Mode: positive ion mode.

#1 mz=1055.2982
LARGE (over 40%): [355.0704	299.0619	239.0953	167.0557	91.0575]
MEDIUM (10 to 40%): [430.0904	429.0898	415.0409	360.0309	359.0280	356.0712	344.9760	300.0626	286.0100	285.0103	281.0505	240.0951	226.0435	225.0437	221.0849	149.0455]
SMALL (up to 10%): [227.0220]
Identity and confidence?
No annotation. Retention 12.0 min.

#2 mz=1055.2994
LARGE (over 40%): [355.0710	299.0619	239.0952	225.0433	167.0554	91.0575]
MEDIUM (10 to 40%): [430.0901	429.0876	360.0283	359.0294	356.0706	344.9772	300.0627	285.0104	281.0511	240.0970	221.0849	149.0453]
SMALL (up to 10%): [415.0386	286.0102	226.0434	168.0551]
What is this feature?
Not annotated. Retention 12.0 min.

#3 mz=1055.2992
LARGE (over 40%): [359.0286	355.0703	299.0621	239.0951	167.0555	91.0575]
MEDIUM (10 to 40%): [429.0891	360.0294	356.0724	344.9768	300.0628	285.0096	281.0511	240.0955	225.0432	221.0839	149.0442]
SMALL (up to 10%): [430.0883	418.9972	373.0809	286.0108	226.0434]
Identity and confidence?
No annotation. Retention 12.1 min.

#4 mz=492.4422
LARGE (over 40%): [492.4424 [C31H58NO3+ precursor]	172.1333 [C9H18NO2+]	154.1228 [C9H16NO+]]
MEDIUM (10 to 40%): [474.4338	211.1889	210.1856 [C13H24NO+]	185.1540 [C11H21O2+]	137.0961 [C9H13O+]	109.1012 [C8H13+]	107.0857 [C8H11+]	95.0858 [C7H11+]	93.0702 [C7H9+]]
SMALL (up to 10%): [171.1501	157.1223 [C9H17O2+]	149.1326 [C11H17+]	140.1075 [C8H14NO+]	133.1008 [C10H13+]	121.1013 [C9H13+]	119.0853 [C9H11+]	111.0799 [C7H11O+]	103.0755 [C5H11O2+]	91.0542 [C7H7+]]
What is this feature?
Ion formula probably C31H58NO3+. Confidence 0.87. Retention 12.1 min.

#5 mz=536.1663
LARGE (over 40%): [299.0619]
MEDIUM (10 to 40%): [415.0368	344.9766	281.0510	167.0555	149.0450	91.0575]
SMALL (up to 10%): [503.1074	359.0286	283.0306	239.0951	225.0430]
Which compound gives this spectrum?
No confident match or formula. Retention 12.2 min.

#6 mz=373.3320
LARGE (over 40%): [241.2164 [C15H29O2+]]
MEDIUM (10 to 40%): [95.0856 [C7H11+]]
SMALL (up to 10%): [183.1746 [C12H23O+]	109.1013 [C8H13+]	85.1014 [C6H13+]	83.0858 [C6H11+]	81.0699 [C6H9+]]
What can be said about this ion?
C22H45O4+; most likely C22H44O4 as [M+H]+. No structure assigned. Class: Fatty Acyls. Confidence 0.88. Retention 12.3 min.

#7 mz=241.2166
LARGE (over 40%): [241.2162 [C15H29O2+ precursor]]
MEDIUM (10 to 40%): [158.9644	109.1011 [C8H13+]	95.0855 [C7H11+]	85.1013 [C6H13+]	83.0857 [C6H11+]	81.0700 [C6H9+]]
SMALL (up to 10%): [183.1747 [C12H23O+ (C3H6O lost)]	182.0925	140.0820	97.1012 [C7H13+]]
Identity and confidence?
The ion is C15H29O2+. Confidence 1.00. Retention 12.3 min.

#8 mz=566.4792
LARGE (over 40%): [154.1228 [C9H16NO+]]
MEDIUM (10 to 40%): [548.4679 [C34H62NO4+ (H2O lost)]	246.1702 [C12H24NO4+]	228.1597 [C12H22NO3+]	172.1334 [C9H18NO2+]	109.1012 [C8H13+]]
SMALL (up to 10%): [474.4301 [C31H56NO2+ (C3H8O3 lost)]	229.1435 [C12H21O4+]	137.0960 [C9H13O+]	95.0856 [C7H11+]]
What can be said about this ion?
C34H64NO5+; most likely C34H63NO5 as [M+H]+. No structure assigned. Class: Fatty Acyls. Confidence 0.96. Retention 12.4 min.

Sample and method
Source given for the study: environmental samples
MS platform: Q Exactive
Preparation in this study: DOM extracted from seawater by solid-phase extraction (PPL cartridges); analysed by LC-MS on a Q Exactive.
Setting: coral reef
Material: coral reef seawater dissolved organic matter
Extract: solid-phase extraction (PPL)
Method: Q Exactive LC-MS
Project: DOM - Curacao Coral Reef
Keywords: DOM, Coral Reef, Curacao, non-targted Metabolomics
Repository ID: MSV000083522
